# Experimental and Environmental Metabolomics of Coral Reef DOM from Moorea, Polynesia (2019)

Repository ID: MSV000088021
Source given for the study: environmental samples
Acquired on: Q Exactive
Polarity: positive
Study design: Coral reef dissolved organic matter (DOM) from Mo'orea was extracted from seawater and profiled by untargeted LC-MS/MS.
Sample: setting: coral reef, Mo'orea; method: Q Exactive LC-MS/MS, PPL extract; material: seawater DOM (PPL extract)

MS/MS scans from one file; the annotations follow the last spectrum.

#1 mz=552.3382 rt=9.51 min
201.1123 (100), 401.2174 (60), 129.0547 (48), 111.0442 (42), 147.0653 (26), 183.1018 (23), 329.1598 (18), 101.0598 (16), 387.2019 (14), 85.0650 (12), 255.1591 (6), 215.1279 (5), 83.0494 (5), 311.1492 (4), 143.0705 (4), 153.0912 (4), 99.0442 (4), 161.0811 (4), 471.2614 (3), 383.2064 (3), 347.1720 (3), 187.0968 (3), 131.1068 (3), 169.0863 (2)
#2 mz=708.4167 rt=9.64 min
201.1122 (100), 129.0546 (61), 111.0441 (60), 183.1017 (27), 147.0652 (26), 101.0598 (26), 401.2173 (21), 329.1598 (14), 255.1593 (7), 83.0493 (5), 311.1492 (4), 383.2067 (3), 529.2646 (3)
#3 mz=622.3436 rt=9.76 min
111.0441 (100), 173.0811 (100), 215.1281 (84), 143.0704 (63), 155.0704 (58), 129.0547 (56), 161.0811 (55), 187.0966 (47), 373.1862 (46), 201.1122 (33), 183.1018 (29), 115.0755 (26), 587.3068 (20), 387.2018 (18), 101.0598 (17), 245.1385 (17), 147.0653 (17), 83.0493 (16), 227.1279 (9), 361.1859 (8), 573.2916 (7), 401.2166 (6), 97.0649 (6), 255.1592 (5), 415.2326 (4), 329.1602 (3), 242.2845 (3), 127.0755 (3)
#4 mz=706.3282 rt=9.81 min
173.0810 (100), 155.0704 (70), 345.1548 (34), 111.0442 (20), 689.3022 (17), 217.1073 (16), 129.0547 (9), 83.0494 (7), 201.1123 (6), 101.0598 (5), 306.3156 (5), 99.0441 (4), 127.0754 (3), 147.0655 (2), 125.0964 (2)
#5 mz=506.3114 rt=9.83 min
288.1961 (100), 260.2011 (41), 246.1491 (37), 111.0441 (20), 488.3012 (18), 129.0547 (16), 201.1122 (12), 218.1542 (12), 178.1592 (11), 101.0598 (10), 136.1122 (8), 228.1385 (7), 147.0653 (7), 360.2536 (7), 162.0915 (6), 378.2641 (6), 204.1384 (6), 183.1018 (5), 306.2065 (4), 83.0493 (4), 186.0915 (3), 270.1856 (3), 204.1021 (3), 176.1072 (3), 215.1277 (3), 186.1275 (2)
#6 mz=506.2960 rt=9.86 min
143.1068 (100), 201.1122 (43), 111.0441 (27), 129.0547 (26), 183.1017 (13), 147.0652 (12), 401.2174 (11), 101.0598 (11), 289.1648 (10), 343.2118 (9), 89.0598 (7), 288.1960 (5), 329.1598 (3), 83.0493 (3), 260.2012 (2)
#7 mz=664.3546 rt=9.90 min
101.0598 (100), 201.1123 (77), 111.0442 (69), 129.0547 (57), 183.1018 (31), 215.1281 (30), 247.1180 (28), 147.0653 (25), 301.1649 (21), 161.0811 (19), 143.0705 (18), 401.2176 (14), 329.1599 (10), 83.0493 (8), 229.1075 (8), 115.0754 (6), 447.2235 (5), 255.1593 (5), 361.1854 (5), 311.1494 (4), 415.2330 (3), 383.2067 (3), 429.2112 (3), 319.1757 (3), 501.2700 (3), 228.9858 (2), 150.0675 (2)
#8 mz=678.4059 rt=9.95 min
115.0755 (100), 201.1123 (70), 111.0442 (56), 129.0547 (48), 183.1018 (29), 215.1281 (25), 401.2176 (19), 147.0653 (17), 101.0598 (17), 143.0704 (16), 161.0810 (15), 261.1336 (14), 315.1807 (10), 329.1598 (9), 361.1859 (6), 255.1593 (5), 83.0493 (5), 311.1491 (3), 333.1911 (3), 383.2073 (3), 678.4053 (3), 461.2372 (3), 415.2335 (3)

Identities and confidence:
1 (552.3382): Ion C26H50NO11+, likely [M+NH4]+ of C26H46O11; structure open.
Peak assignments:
83.0494 C5H7O+
85.0650 C5H9O+
101.0598 C5H9O2+
111.0442 C6H7O2+
143.0705 C7H11O3+
183.1018 C10H15O3+
201.1123 C10H17O4+
215.1279 C11H19O4+
255.1591 C14H23O4+
2 (708.4167): Ion C34H62NO14+, likely [M+NH4]+ of C34H58O14; structure open.
Peak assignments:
83.0493 C5H7O+
101.0598 C5H9O2+
111.0441 C6H7O2+
183.1017 C10H15O3+
201.1122 C10H17O4+
255.1593 C14H23O4+
311.1492 C16H23O6+
329.1598 C16H25O7+
401.2173 C20H33O8+
Possible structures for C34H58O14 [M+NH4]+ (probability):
O=C(CCCCC(=O)OCCCCOC(=O)CCCCC(=O)OCCCCOC(=O)CCCCC(=O)OCCCCO)OCCCCO (in silico), p=14%
other, p=86%
3 (622.3436): Ion C29H52NO13+, likely [M+NH4]+ of C29H48O13; structure open.
Peak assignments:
83.0493 C5H7O+
97.0649 C6H9O+
101.0598 C5H9O2+
111.0441 C6H7O2+
115.0755 C6H11O2+
143.0704 C7H11O3+
155.0704 C8H11O3+
161.0811 C7H13O4+
173.0811 C8H13O4+
183.1018 C10H15O3+
187.0966 C9H15O4+
201.1122 C10H17O4+
215.1281 C11H19O4+
227.1279 C12H19O4+
245.1385 C12H21O5+
255.1592 C14H23O4+
361.1859 C17H29O8+
373.1862 C18H29O8+
387.2018 C19H31O8+
401.2166 C20H33O8+
415.2326 C21H35O8+
573.2916 C28H45O12+ (loss of CH7NO)
587.3068 C29H47O12+ (loss of H2O + NH3)
4 (706.3282): Ion C32H52NO16+, likely [M+NH4]+ of C32H48O16; structure open. Estimated probability 0.96.
Peak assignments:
83.0494 C5H7O+
101.0598 C5H9O2+
111.0442 C6H7O2+
155.0704 C8H11O3+
173.0810 C8H13O4+
201.1123 C10H17O4+
217.1073 C10H17O5+
306.3156 C21H40N+
345.1548 C16H25O8+
689.3022 C32H49O16+ (loss of NH3)
Possible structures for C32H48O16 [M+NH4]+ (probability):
O=C1CCCCC(=O)OCCOC(=O)CCCCC(=O)OCCOC(=O)CCCCC(=O)OCCOC(=O)CCCCC(=O)OCCO1 (in silico), p=16%
CC1CC(=O)OC(C)CC(=O)OC(C)CC(=O)OC(C)CC(=O)OC(C)CC(=O)OC(C)CC(=O)OC(C)CC(=O)OC(C)CC(=O)O1, p=3%
other, p=81%
5 (506.3114): Ion C28H44NO7+, likely [M+H]+ of C28H43NO7; structure open. Estimated probability 0.99.
Peak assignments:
101.0598 C5H9O2+
111.0441 C6H7O2+
136.1122 C9H14N+
162.0915 C10H12NO+
178.1592 C12H20N+
183.1018 C10H15O3+
201.1122 C10H17O4+
204.1384 C13H18NO+
218.1542 C14H20NO+
228.1385 C15H18NO+
246.1491 C15H20NO2+
260.2011 C17H26NO+
288.1961 C18H26NO2+
360.2536 C22H34NO3+
378.2641 C22H36NO4+
488.3012 C28H42NO6+ (loss of H2O)
6 (506.2960): Ion C24H44NO10+, likely [M+NH4]+ of C24H40O10; structure open. Class: Carboxylic acids and derivatives. Estimated probability 0.98.
Peak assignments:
89.0598 C4H9O2+
101.0598 C5H9O2+
111.0441 C6H7O2+
143.1068 C8H15O2+
183.1017 C10H15O3+
201.1122 C10H17O4+
289.1648 C14H25O6+
343.2118 C18H31O6+
401.2174 C20H33O8+
7 (664.3546): Ion C31H54NO14+, likely [M+NH4]+ of C31H50O14; structure open. Estimated probability 0.98.
Peak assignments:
83.0493 C5H7O+
101.0598 C5H9O2+
111.0442 C6H7O2+
115.0754 C6H11O2+
143.0705 C7H11O3+
161.0811 C7H13O4+
183.1018 C10H15O3+
201.1123 C10H17O4+
215.1281 C11H19O4+
229.1075 C11H17O5+
247.1180 C11H19O6+
255.1593 C14H23O4+
301.1649 C15H25O6+
329.1599 C16H25O7+
361.1854 C17H29O8+
401.2176 C20H33O8+
447.2235 C21H35O10+
8 (678.4059): Ion C33H60NO13+, likely [M+NH4]+ of C33H56O13; structure open. Estimated probability 0.90.
Peak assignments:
83.0493 C5H7O+
101.0598 C5H9O2+
111.0442 C6H7O2+
115.0755 C6H11O2+
143.0704 C7H11O3+
161.0810 C7H13O4+
183.1018 C10H15O3+
201.1123 C10H17O4+
215.1281 C11H19O4+
255.1593 C14H23O4+
261.1336 C12H21O6+
315.1807 C16H27O6+
329.1598 C16H25O7+
361.1859 C17H29O8+
401.2176 C20H33O8+
678.4053 precursor
